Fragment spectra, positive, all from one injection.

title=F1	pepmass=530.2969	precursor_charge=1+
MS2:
70.0664;18
120.0813;23 <C8H10N+>
127.0867;21 <C6H11N2O+>
155.0817;44 <C7H11N2O2+>
156.0855;5
183.1489;5 <C10H19N2O+>
217.1326;24 <C13H17N2O+>
229.1543;100 <C11H21N2O3+>
230.1569;12
240.1693;4
245.1288;16 <C14H17N2O2+>
286.1765;27 <C13H24N3O4+>
287.1801;7
302.1495;5 <C16H20N3O3+>
383.2286;35 <C18H31N4O5+ loss of C9H9NO>
384.2293;6
393.2120;4 <C19H29N4O5+ loss of C8H11NO>
530.2981;26 <C27H40N5O6+ (precursor)>
//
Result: C27H40N5O6+; most likely C27H39N5O6 as [M+H]+. No structure assigned. Likely class: Polypeptides. Confidence 1.00. Retention time: 2.8 min.
Chance of each structure for C27H39N5O6 [M+H]+: CCC(C)C(NC(=O)C1CCCN1C(=O)CNC(=O)C1CCCN1C(=O)C(N)Cc1ccccc1)C(=O)O, p=0.30; CC(C)CC(NC(=O)C1CCCN1C(=O)CNC(=O)C1CCCN1C(=O)C(N)Cc1ccccc1)C(=O)O (in silico), p=0.07; not listed, p=0.63

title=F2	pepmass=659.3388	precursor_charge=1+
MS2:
70.0667;10
120.0811;20 <C8H10N+>
141.1026;39 <C7H13N2O+>
169.0968;51 <C8H13N2O2+>
199.1072;24 <C9H15N2O3+>
217.1342;10 <C13H17N2O+>
227.1026;62 <C10H15N2O4+>
229.1180;17 <C10H17N2O4+>
245.1265;11
247.1283;6 <C10H19N2O5+>
298.1528;7
316.1665;11 <C17H22N3O3+>
326.1707;6 <C15H24N3O5+>
344.1813;100 <C15H26N3O6+>
345.1854;18
491.2492;16 <C24H35N4O7+ loss of C8H12N2O2>
588.3059;7
659.3417;39 <C32H47N6O9+ (precursor)>
//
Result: C32H47N6O9+; most likely C32H46N6O9 as [M+H]+. No structure assigned. Likely class: Carboxylic acids and derivatives. Confidence 0.95. Retention time: 2.8 min.
Chance of each structure for C32H46N6O9 [M+H]+: CC(N)C(=O)N1CCCC1C(=O)NC(Cc1ccccc1)C(=O)N1CCCC1C(=O)NC(CCC(=O)O)C(=O)NC(C(=O)O)C(C)C (in silico), p=0.24; not listed, p=0.76

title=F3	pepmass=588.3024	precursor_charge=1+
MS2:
70.0663;14
120.0813;6 <C8H10N+>
199.1089;26
217.1336;34 <C13H17N2O+>
227.1027;74 <C10H15N2O4+>
228.1051;9
229.1174;22 <C10H17N2O4+>
230.1217;4
245.1274;18
247.1297;11 <C10H19N2O5+>
263.1494;4
326.1738;8
344.1818;100 <C15H26N3O6+>
345.1841;23
491.2496;9 <C24H35N4O7+ loss of C5H7NO>
588.3036;13 <C29H42N5O8+ (precursor)>
//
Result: C29H42N5O8+; most likely C29H41N5O8 as [M+H]+. No structure assigned. Likely class: Polypeptides. Confidence 0.99. Retention time: 2.8 min.
Chance of each structure for C29H41N5O8 [M+H]+: CC(C)C(NC(=O)C(CCC(=O)O)NC(=O)C1CCCN1C(=O)C(Cc1ccccc1)NC(=O)C1CCCN1)C(=O)O (in silico), p=0.18; CC(C)C(NC(=O)C(CCC(=O)O)NC(=O)C1CCCN1C(=O)C1CCCN1C(=O)C(N)Cc1ccccc1)C(=O)O (in silico), p=0.03; not listed, p=0.79

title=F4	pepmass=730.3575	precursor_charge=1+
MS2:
70.0666;14
129.1022;11 <C6H13N2O+>
147.1130;16 <C6H15N2O2+>
217.1330;29 <C13H17N2O+>
226.1542;15 <C11H20N3O2+>
244.1650;100 <C11H22N3O3+>
245.1275;5 <C14H17N2O2+>
245.1680;13
340.1324;18
391.2346;7
459.2078;4
488.2873;11
730.3589;72 <C35H52N7O8S+ (precursor)>
//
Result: C35H52N7O8S+; most likely C35H51N7O8S as [M+H]+. No structure assigned. Confidence 0.99. Retention time: 2.8 min.

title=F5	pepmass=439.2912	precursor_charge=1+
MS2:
70.0673;19
86.0971;25 <C5H12N+>
98.0604;10 <C5H8NO+>
110.0718;5 <C5H8N3+>
116.0698;17 <C5H10NO2+>
120.0818;4
126.0554;10 <C6H8NO2+>
155.1546;7 <C9H19N2+>
183.1488;100 <C10H19N2O+>
184.1526;9
211.1442;70 <C11H19N2O2+>
212.1473;10
229.1539;59 <C11H21N2O3+>
324.2280;10 <C17H30N3O3+ loss of C5H9NO2>
326.2077;41 <C16H28N3O4+ loss of C6H11NO>
327.2094;6
//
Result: C22H39N4O5+; most likely C22H38N4O5 as [M+H]+. No structure assigned. Likely class: Polypeptides. Confidence 0.96. Retention time: 2.9 min.
Chance of each structure for C22H38N4O5 [M+H]+: CC(C)CC(N)C(=O)N1CCCC1C(=O)NC(CC(C)C)C(=O)N1CCCC1C(=O)O (in silico), p=0.07; CCC(C)C(N)C(=O)N1CCCC1C(=O)NC(CC(C)C)C(=O)N1CCCC1C(=O)O (in silico), p=0.04; CCC(C)C(NC(=O)C1CCCN1C(=O)C(N)CC(C)C)C(=O)N1CCCC1C(=O)O (in silico), p=0.03; not listed, p=0.86

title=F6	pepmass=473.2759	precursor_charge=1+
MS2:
70.0663;21
120.0802;12 <C8H10N+>
183.1493;7 <C10H19N2O+>
217.1328;34 <C13H17N2O+>
229.1543;100 <C11H21N2O3+>
230.1576;12
245.1294;7 <C14H17N2O2+>
//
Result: C25H37N4O5+; most likely C25H36N4O5 as [M+H]+. No structure assigned. Likely class: Polypeptides. Confidence 0.99. Retention time: 2.9 min.
Chance of each structure for C25H36N4O5 [M+H]+: CCC(C)C(NC(=O)C1CCCN1C(=O)C(Cc1ccccc1)NC(=O)C1CCCN1)C(=O)O (in silico), p=0.19; CC(C)CC(NC(=O)C1CCCN1C(=O)C(Cc1ccccc1)NC(=O)C1CCCN1)C(=O)O (in silico), p=0.03; not listed, p=0.78

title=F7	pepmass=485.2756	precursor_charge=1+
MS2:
70.0661;5 <C4H8N+>
132.0810;70 <C9H10N+>
133.0833;7
201.1383;100 <C13H17N2+>
202.1427;20
229.1334;37 <C14H17N2O+>
230.1377;16
241.1547;28 <C12H21N2O3+>
242.1578;6
257.1285;35 <C15H17N2O2+>
258.1302;9
388.2250;4
//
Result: C26H37N4O5+; most likely C26H36N4O5 as [M+H]+. No structure assigned. Likely class: Carboxylic acids and derivatives. Confidence 0.92. Retention time: 3.2 min.

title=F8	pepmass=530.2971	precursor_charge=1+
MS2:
70.0657;11 <C4H8N+>
120.0813;5 <C8H10N+>
127.0861;32 <C6H11N2O+>
155.0816;50 <C7H11N2O2+>
156.0839;5
217.1324;7
229.1541;100 <C11H21N2O3+>
230.1574;11
284.1416;8
302.1494;5 <C16H20N3O3+>
//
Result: C27H40N5O6+; most likely C27H39N5O6 as [M+H]+. No structure assigned. Confidence 0.99. Retention time: 3.2 min.
Chance of each structure for C27H39N5O6 [M+H]+: CCC(C)C(NC(=O)C1CCCN1C(=O)C(Cc1ccccc1)NC(=O)C1CCCN1C(=O)CN)C(=O)O, p=0.49; CC(C)CC(NC(=O)C1CCCN1C(=O)C(Cc1ccccc1)NC(=O)C1CCCN1C(=O)CN)C(=O)O, p=0.21; not listed, p=0.30

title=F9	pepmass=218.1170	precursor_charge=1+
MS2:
98.9759;9
130.0657;18 <C9H8N+ loss of C4H8O2>
138.9644;7
144.0459;9
158.0605;66 <C10H8NO+ loss of C3H8O>
159.0676;100 <C10H9NO+•>
160.0701;14
162.0545;8 <C9H8NO2+ loss of C4H8>
175.0634;9
176.0704;4 <C10H10NO2+ loss of C3H6>
186.0901;14
200.1088;6
218.1178;9 <C13H16NO2+ (precursor)>
//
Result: C13H16NO2+; most likely C13H15NO2 as [M+H]+. No structure assigned. Likely class: Quinolines and derivatives. Confidence 0.93. Retention time: 3.3 min.
Chance of each structure for C13H15NO2 [M+H]+: 2-butyl-1-hydroxyquinolin-4-one, CCCCc1cc(=O)c2ccccc2n1O, p=0.15; CC(C)Cc1cc(=O)c2ccccc2n1O (in silico), p=0.06; not listed, p=0.79

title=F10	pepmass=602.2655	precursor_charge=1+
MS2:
70.0658;21 <C4H8N+>
116.0715;21 <C5H10NO2+>
117.0698;7 <C9H9+>
136.0744;8
148.0597;6 <C5H10NO4+>
167.0820;23 <C8H11N2O2+>
215.0847;10
217.1331;100 <C13H17N2O+>
218.1397;11
219.1446;7 <C8H19N4O3+>
243.0807;12
245.1286;47 <C14H17N2O2+>
246.1345;10
247.1331;8
257.0959;11
263.1360;15 <C9H19N4O5+>
340.1324;47 <C15H22N3O4S+>
360.1863;20
//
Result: C29H40N5O7S+; most likely C29H39N5O7S as [M+H]+. No structure assigned. Confidence 0.94. Retention time: 3.3 min.
Chance of each structure for C29H39N5O7S [M+H]+: CSCCC(NC(=O)C1CCC(=O)N1)C(=O)N1CCCC1C(=O)NC(Cc1ccccc1)C(=O)N1CCCC1C(=O)O (in silico), p=0.22; not listed, p=0.78

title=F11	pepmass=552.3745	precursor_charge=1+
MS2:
70.0665;14
86.0972;9 <C5H12N+>
183.1495;50 <C10H19N2O+>
184.1530;10
196.1718;7
211.1439;52 <C11H19N2O2+>
212.1053;4
212.1473;8
229.1542;100 <C11H21N2O3+>
230.1131;7 <C9H16N3O4+>
230.1568;12
232.1335;4 <C14H18NO2+>
261.1233;4 <C14H17N2O3+>
306.2166;4 <C17H28N3O2+>
324.2305;10
337.2251;7
342.2350;8 <C12H32N5O6+>
552.3763;16 <C28H50N5O6+ (precursor)>
//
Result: C28H50N5O6+; most likely C28H49N5O6 as [M+H]+. No structure assigned. Likely class: Carboxylic acids and derivatives. Confidence 0.91. Retention time: 3.4 min.
Chance of each structure for C28H49N5O6 [M+H]+: CC(C)CC(N)C(=O)N1CCCC1C(=O)NC(CC(C)C)C(=O)N1CCCC1C(=O)NC(CC(C)C)C(=O)O, p=0.23; CCC(C)C(N)C(=O)N1CCCC1C(=O)NC(C(=O)N1CCCC1C(=O)NC(C(=O)O)C(C)CC)C(C)CC (in silico), p=0.08; not listed, p=0.69

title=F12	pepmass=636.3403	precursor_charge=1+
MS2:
70.0669;30
86.1002;14
116.0705;18 <C5H10NO2+>
120.0864;20
121.0848;12
136.0772;21
166.0923;11
211.1439;9 <C11H19N2O2+>
229.1545;26 <C11H21N2O3+>
233.1279;100 <C13H17N2O2+>
234.1315;29
234.1648;10
261.1234;91 <C14H17N2O3+>
261.1582;11
262.1267;17
279.1366;23
376.1864;50 <C19H26N3O5+>
379.1985;20 <C18H27N4O5+>
//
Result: C34H46N5O7+; most likely C34H45N5O7 as [M+H]+. No structure assigned. Confidence 0.92. Retention time: 3.5 min.
Chance of each structure for C34H45N5O7 [M+H]+: CCC(C)C(NC(=O)C(N)Cc1ccccc1)C(=O)N1CCCC1C(=O)NC(Cc1ccc(O)cc1)C(=O)N1CCCC1C(=O)O (in silico), p=0.06; CC(C)CC(NC(=O)C(N)Cc1ccccc1)C(=O)N1CCCC1C(=O)NC(Cc1ccc(O)cc1)C(=O)N1CCCC1C(=O)O (in silico), p=0.04; not listed, p=0.90

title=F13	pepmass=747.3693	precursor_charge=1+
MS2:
70.0671;18
86.0991;7
136.0758;12 <C8H10NO+>
233.1281;100 <C13H17N2O2+>
234.1311;15
261.1223;53
262.1256;6
279.1346;12
344.1935;5 <C14H26N5O5+>
346.2159;4 <C24H28NO+>
372.1916;8 <C20H26N3O4+>
376.1866;40 <C19H26N3O5+>
377.1947;8
469.2423;14
470.2479;6
604.3218;5 <C31H46N3O9+ loss of C8H5N3>
632.3051;6 <C34H42N5O7+ loss of C5H9NO2>
//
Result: C39H51N6O9+; most likely C39H50N6O9 as [M+H]+. No structure assigned. Likely class: Polypeptides. Confidence 0.94. Retention time: 3.7 min.
Chance of each structure for C39H50N6O9 [M+H]+: CC(C)CC(NC(=O)C(Cc1ccccc1)NC(=O)C1CCC(=O)N1)C(=O)N1CCCC1C(=O)NC(Cc1ccc(O)cc1)C(=O)N1CCCC1C(=O)O (in silico), p=0.18; not listed, p=0.82

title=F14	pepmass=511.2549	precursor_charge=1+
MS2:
70.0670;5
129.1016;4 <C6H13N2O+>
130.0648;14 <C9H8N+>
161.0460;4 <C7H5N4O+>
200.1460;4
215.1416;4
227.1172;100 <C14H15N2O+>
228.1207;9
229.1244;4
229.1538;17 <C11H21N2O3+>
254.1848;4
255.1129;80 <C15H15N2O2+>
256.1132;13 <C19H14N+>
258.1173;7
262.0406;5
283.1088;23 <C16H15N2O3+>
284.1125;6
288.1191;5 <C11H18N3O6+>
//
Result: C27H35N4O6+; most likely C27H34N4O6 as [M+H]+. No structure assigned. Confidence 0.92. Retention time: 3.7 min.

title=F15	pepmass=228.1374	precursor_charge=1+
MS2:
130.0647;12 <C9H8N+ loss of C6H10O>
158.0595;11 <C10H8NO+ loss of C5H10>
159.0674;100 <C10H9NO+•>
160.0725;10
172.0756;11 <C11H10NO+ loss of C4H8>
183.0682;5
198.0898;11
228.1375;9 <C15H18NO+ (precursor)>
//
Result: C15H18NO+; most likely C15H17NO as [M+H]+. No structure assigned. Likely class: Quinolines and derivatives. Confidence 0.97. Retention time: 3.9 min.
Chance of each structure for C15H17NO [M+H]+: 2-[(E)-3-methylpent-2-enyl]-1H-quinolin-4-one, CCC(C)=CCc1cc(=O)c2ccccc2[nH]1, p=0.18; CCCC=CCc1cc(=O)c2ccccc2[nH]1 (in silico), p=0.07; not listed, p=0.75

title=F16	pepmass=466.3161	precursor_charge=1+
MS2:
119.0854;8 <C9H11+>
158.0813;24 <C7H12NO3+ (*C(C)CCC(O)=NCC(=O)O)>
159.1167;17 <C12H15+>
199.1479;20 <C15H19+>
209.1323;30 <C16H17+>
211.1491;12 <C16H19+>
213.1633;25 <C16H21+>
223.1469;8
225.1632;13 <C17H21+>
227.1430;31 <C16H19O+>
227.1788;12 <C17H23+>
319.2419;40 <C24H31+ loss of C2H13NO6>
320.2452;13
337.2522;74 <C24H33O+ loss of C2H11NO5>
338.2555;23
412.2843;100 <C26H38NO3+ loss of 3 H2O>
413.2885;27
430.2964;8 <C26H40NO4+ loss of 2 H2O>
//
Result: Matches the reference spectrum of glycocholic acid. Formula C26H43NO6, ion [M+H]+, structure CC(CCC(O)=NCC(=O)O)C1CCC2C3C(O)CC4CC(O)CCC4(C)C3CC(O)C12C. A positional isomer or stereoisomer could give the same spectrum. (Steroids and steroid derivatives). Retention time: 4.2 min.

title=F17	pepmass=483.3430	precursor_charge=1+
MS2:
76.0391;11 <C2H6NO2+>
158.0816;11 <C7H12NO3+>
199.1483;14 <C15H19+>
209.1332;19 <C16H17+>
213.1615;19
225.1665;7
227.1445;12
227.1792;12 <C17H23+>
229.1550;11 <C11H21N2O3+>
255.1755;9 <C18H23O+>
319.2411;12 <C24H31+ loss of C2H16N2O6>
337.2522;40 <C24H33O+ loss of C2H14N2O5>
338.2555;27 <C19H34N2O3+•>
412.2855;100 <C26H38NO3+ loss of H9NO3>
413.2813;38
430.2899;16
448.3076;11
470.2891;21
//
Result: C26H43NO6, [M+NH4]+: glycocholic acid or an isomer (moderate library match). CC(CCC(O)=NCC(=O)O)C1CCC2C3C(O)CC4CC(O)CCC4(C)C3CC(O)C12C. Class: Lipids and lipid-like molecules > Steroids and steroid derivatives. Retention time: 4.2 min.

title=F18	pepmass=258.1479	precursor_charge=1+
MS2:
98.9770;9
130.0672;9
144.0449;12 <C9H6NO+ loss of C7H14O>
146.0601;14 <C9H8NO+ loss of C7H12O>
156.0814;10 <C11H10N+ loss of C5H10O2>
158.0604;30 <C10H8NO+ loss of C6H12O>
159.0682;44 <C10H9NO+•>
162.0542;17 <C9H8NO2+ loss of C7H12>
172.0761;19 <C11H10NO+ loss of C5H10O>
175.0628;9
183.0672;48 <C12H9NO+•>
184.0755;100 <C12H10NO+ loss of C4H10O>
185.0812;20
186.0552;16 <C11H8NO2+ loss of C5H12>
198.0908;94 <C13H12NO+ loss of C3H8O>
199.0951;18
212.1057;16
258.1482;28 <C16H20NO2+ (precursor)>
//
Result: Formula C16H19NO2 ([M+H]+), rings plus double bonds: 8. No structure assigned. Retention time: 4.5 min.

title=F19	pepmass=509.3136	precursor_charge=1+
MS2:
130.0653;7 <C9H8N+>
157.0038;7
171.0380;9
203.0542;8
233.1862;7
246.9999;7
255.1556;9
260.1662;26
266.1136;7
266.1518;100 <C16H21NNaO+>
267.1553;20
282.1508;10
321.9625;9
352.0242;7
371.2036;10
374.8524;8
395.0588;7
422.8100;11
//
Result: C16H21NO, seen as [2M+Na]+; assigned to HHQ, CCCCCCCc1cc(=O)c2ccccc2[nH]1. Likely class: Quinolines and derivatives. Another ion of the same compound would help confirm this. Confidence 0.93. Retention time: 4.7 min.

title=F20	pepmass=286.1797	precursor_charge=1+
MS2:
130.0655;11 <C9H8N+ loss of C9H16O2>
144.0438;14 <C9H6NO+ loss of C9H18O>
146.0612;14
156.0813;12 <C11H10N+ loss of C7H14O2>
158.0595;44 <C10H8NO+ loss of C8H16O>
159.0678;46 <C10H9NO+•>
160.0754;15 <C10H10NO+ loss of C8H14O>
162.0550;13 <C9H8NO2+ loss of C9H16>
172.0768;27
183.0677;31 <C12H9NO+•>
184.0746;100
185.0819;17
186.0555;19 <C11H8NO2+ loss of C7H16>
198.0917;100 <C13H12NO+ loss of C5H12O>
199.0953;13
212.1069;15 <C14H14NO+ loss of C4H10O>
226.1229;15 <C15H16NO+ loss of C3H8O>
286.1797;48 <C18H24NO2+ (precursor)>
//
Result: C18H23NO2, [M+H]+, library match (level 2). SMILES CCCCCC=CCc1c(C)c(O)c2ccccc2[n+]1[O-]. Retention time: 5.4 min.

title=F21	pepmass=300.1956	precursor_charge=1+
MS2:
130.0652;17 <C9H8N+ loss of C10H18O2>
132.0444;15 <C8H6NO+ loss of C11H20O>
144.0455;18
146.0595;10 <C9H8NO+ loss of C10H18O>
158.0602;77 <C10H8NO+ loss of C9H18O>
159.0681;100 <C10H9NO+•>
160.0732;27
162.0548;14 <C9H8NO2+ loss of C10H18>
172.0767;28
175.0646;21
176.0685;10
183.0677;13 <C12H9NO+•>
184.0762;21 <C12H10NO+ loss of C7H16O>
186.0922;15 <C12H12NO+ loss of C7H14O>
198.0907;51 <C13H12NO+ loss of C6H14O>
212.1074;25 <C14H14NO+ loss of C5H12O>
224.1072;10
300.1960;40 <C19H26NO2+ (precursor)>
//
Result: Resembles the [M+H]+ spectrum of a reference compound (CCCCCC=CCc1c(C)c(O)c2ccccc2[n+]1[O-], m/z 286.1802); the precursor differs by +CH2. So [M+H]+ of C19H25NO2. Probably one more CH2 (methylated form or homolog); the site is not known. The formula is firmer than the structure. Retention time: 5.5 min.

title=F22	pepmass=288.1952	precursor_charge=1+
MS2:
144.0442;11 <C9H6NO+ loss of C9H20O>
158.0599;14 <C10H8NO+ loss of C8H18O>
159.0678;100 <C10H9NO+•>
160.0712;13
162.0551;13 <C9H8NO2+ loss of C9H18>
172.0753;21 <C11H10NO+ loss of C7H16O>
173.0812;4
175.0616;6
186.0908;28 <C12H12NO+ loss of C6H14O>
187.0949;5
288.1958;53 <C18H26NO2+ (precursor)>
//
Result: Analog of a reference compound (CCCCCCCCCc1c(C)c(O)c2ccccc2[n+]1[O-]); mass difference -14.0157, -CH2. Likely C18H25NO2, observed as [M+H]+. Probably one CH2 fewer (demethylated form or lower homolog); the site is not known. The scaffold is a hypothesis. Retention time: 5.6 min.

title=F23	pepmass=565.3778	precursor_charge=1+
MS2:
139.0049;5
156.0666;4
215.1279;5
291.1556;7
292.1674;78 <C18H23NNaO+>
293.1378;4
293.1710;36
294.1816;100 <C18H25NNaO+>
295.1890;27
296.1566;4
299.2152;4
310.1779;6 <C18H25NNaO2+>
317.1389;7
334.8694;5
355.2037;5 <C24H28NaO+>
376.1005;5
391.0683;8
563.3358;4
//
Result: The ion is C36H50N2NaO2+. Confidence 0.98. Retention time: 5.6 min.

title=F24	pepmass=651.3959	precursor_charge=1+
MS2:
85.0284;19 <C4H5O2+>
111.0434;25 <C6H7O2+>
123.0410;8
129.0547;32 <C6H9O3+>
135.1154;21
147.0660;46 <C6H11O4+>
153.0555;17 <C8H9O3+>
153.1268;100 <C10H17O+>
154.1295;18
157.0504;9 <C7H9O4+>
171.0670;10
171.1376;76 <C10H19O2+>
172.1401;10
239.0922;27 <C12H15O5+>
257.1015;21 <C12H17O6+>
275.1138;32 <C12H19O7+>
293.1205;41
359.2748;10
//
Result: C32H59O13+; most likely C32H58O13 as [M+H]+. No structure assigned. Likely class: Fatty Acyls. Confidence 0.97. Retention time: 6.0 min.
Chance of each structure for C32H58O13 [M+H]+: Rha-Rha-C10-C10, CCCCCCCC(CC(=O)O)OC(=O)CC(CCCCCCC)OC1OC(C)C(O)C(O)C1OC1OC(C)C(O)C(O)C1O, p=0.49; CCCCCCCC(CC(=O)O)OC(=O)CC(CCCCCCC)OC1OC(C)C(O)C(OC2OC(C)C(O)C(O)C2O)C1O, p=0.08; not listed, p=0.43

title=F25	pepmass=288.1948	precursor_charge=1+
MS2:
97.9925;8
145.1019;9 <C11H13+ loss of C7H13NO2>
146.0577;13
147.0688;18 <C9H9NO+•>
157.0880;7
159.0670;14 <C10H9NO+•>
162.0554;8 <C9H8NO2+ loss of C9H18>
172.0735;22
173.0828;14 <C11H11NO+•>
175.0622;82 <C10H9NO2+•>
176.0647;11
185.0748;7
186.0560;25
188.0738;19
189.0765;8
286.1781;8
286.2166;17
288.1954;100 <C18H26NO2+ (precursor)>
//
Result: The ion is C18H26NO2+. Likely class: Quinolines and derivatives. Confidence 0.92. Retention time: 6.1 min.

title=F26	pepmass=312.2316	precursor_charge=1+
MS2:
159.0677;100 <C10H9NO+•>
160.0740;12
172.0754;57 <C11H10NO+ loss of C10H20>
173.0802;7
184.0751;6 <C12H10NO+ loss of C9H20>
185.0818;4
186.0907;12 <C12H12NO+ loss of C9H18>
198.0924;6
312.2316;72 <C21H30NO+ (precursor)>
//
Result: C21H30NO+; most likely C21H29NO as [M+H]+. No structure assigned. Likely class: Quinolines and derivatives. Confidence 0.96. Retention time: 6.3 min.
Chance of each structure for C21H29NO [M+H]+: 2-(3'-(2'-hexylcyclopropyl)propyl)-4-hydroxyquinoline, CCCCCCC1CC1CCCc1cc(=O)c2ccccc2[nH]1, p=0.08; CCCCCCCCCC=CCc1cc(=O)c2ccccc2[nH]1 (in silico), p=0.07; not listed, p=0.85

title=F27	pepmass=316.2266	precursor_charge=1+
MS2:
144.0454;14
158.0606;9 <C10H8NO+ loss of C10H22O>
159.0683;100 <C10H9NO+•>
160.0726;14
162.0557;15 <C9H8NO2+ loss of C11H22>
172.0759;20 <C11H10NO+ loss of C9H20O>
173.0793;8
175.0623;7
186.0918;25 <C12H12NO+ loss of C8H18O>
200.1073;6 <C13H14NO+ loss of C7H16O>
214.1236;5 <C14H16NO+ loss of C6H14O>
298.2180;9 <C20H28NO+ loss of H2O>
316.2270;100 <C20H30NO2+ (precursor)>
//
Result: C20H30NO2+; most likely C20H29NO2 as [M+H]+. No structure assigned. Confidence 0.98. Retention time: 6.4 min.
Chance of each structure for C20H29NO2 [M+H]+: CCCCCCCCCCCc1cc(O)c2ccccc2[n+]1[O-] (in silico), p=0.13; not listed, p=0.87

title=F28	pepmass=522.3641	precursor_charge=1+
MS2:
85.0274;6 <C4H5O2+>
132.0481;5
135.1158;30 <C10H15+>
147.0661;7 <C6H11O4+>
153.1268;100 <C10H17O+>
154.1330;25
171.1373;68 <C10H19O2+>
172.1434;9
175.0414;6
189.1491;22 <C10H21O3+>
211.1302;20
258.9786;6
316.9848;6
323.1670;9
353.0497;6
357.1855;16
381.2634;38
519.2610;13
//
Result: C26H52NO9+; most likely C26H48O9 as [M+NH4]+. No structure assigned. Confidence 0.94. Retention time: 6.5 min.
Chance of each structure for C26H48O9 [M+NH4]+: Rha-C10-C10, CCCCCCCC(CC(=O)O)OC(=O)CC(CCCCCCC)OC1OC(C)C(O)C(O)C1O, p=0.30; CCCCCCCCCCCC(CC(=O)O)OC(=O)CC(CCC)OC1OC(C)C(O)C(O)C1O, p=0.25; CCCCCCCCC(OC(=O)CC(CCCCCCC)OC1OC(C)C(O)C(O)C1O)C(=O)O, p=0.08; not listed, p=0.37

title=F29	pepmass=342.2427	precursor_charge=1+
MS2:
144.0461;9
146.0576;7
158.0603;11 <C10H8NO+ loss of C12H24O>
159.0672;85 <C10H9NO+•>
160.0734;9
162.0543;9 <C9H8NO2+ loss of C13H24>
172.0756;48 <C11H10NO+ loss of C11H22O>
175.0626;18 <C10H9NO2+•>
176.0690;7
186.0924;11
188.0692;10
198.0913;6 <C13H12NO+ loss of C9H20O>
200.1073;11 <C13H14NO+ loss of C9H18O>
228.1376;8 <C15H18NO+ loss of C7H14O>
240.2319;11
254.1537;6 <C17H20NO+ loss of C5H12O>
324.2298;8
342.2429;100 <C22H32NO2+ (precursor)>
//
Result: C22H32NO2+; most likely C22H31NO2 as [M+H]+. No structure assigned. Confidence 0.95. Retention time: 6.6 min.

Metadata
Source: Pseudomonas aeruginosa
MS platform: maXis
Strain: PA14
Method: Bruker maXis LC-MS/MS
Data set: MIMB Feature Based Molecular Networking for Metabolite Annotation Sample Data
Keywords: Pseudomonas aeruginosa
